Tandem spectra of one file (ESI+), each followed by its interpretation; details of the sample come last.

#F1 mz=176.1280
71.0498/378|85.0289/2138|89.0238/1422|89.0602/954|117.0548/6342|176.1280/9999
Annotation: Composition C8H18NO3+; not identified further. It comes off at 72 s.
Possible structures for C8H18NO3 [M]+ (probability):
[(2R)-2-hydroxy-4-methoxy-4-oxobutyl]-trimethylazanium, COC(=O)CC(O)C[N+](C)(C)C 10%
(3-carboxy-2-methoxypropyl)-trimethylazanium, COC(CC(=O)O)C[N+](C)(C)C 3%
other 87%
Assigned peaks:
71.0498 = C4H7O+
85.0289 = C4H5O2+ (loss of C4H13NO)
89.0238 = C3H5O3+ (loss of C5H13N)
89.0602 = C4H9O2+ (loss of C4H9NO)
117.0548 = C5H9O3+ (loss of C3H9N)
176.1280 = C8H18NO3+ (precursor)

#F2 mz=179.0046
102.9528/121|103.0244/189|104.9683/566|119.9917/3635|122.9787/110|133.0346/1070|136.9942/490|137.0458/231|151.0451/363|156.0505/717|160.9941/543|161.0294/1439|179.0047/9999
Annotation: Level 3: C5H11AsO2 | [M+H]+ | Arsenobetaine or isomer | C[As+](C)(C)CC(=O)[O-]. Compound class: Carboxylic acids and derivatives. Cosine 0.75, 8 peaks. It comes off at 73 s.

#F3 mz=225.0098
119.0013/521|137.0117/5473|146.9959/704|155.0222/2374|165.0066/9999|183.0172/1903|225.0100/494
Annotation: Tentative composition C7H10KN2O2S+. It comes off at 79 s.
Assigned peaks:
119.0013 = C4H4KN2+
137.0117 = C4H6KN2O+ (loss of C3H4OS)
146.9959 = C5H4KN2O+ (loss of C2H6OS)
155.0222 = C4H8KN2O2+ (loss of C3H2S)
165.0066 = C5H6KN2O2+ (loss of C2H4S)
225.0100 = C7H10KN2O2S+ (precursor)

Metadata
Study organism: Streptomyces
Mass spectrometer: Q Exactive
Extract: methanol
Study: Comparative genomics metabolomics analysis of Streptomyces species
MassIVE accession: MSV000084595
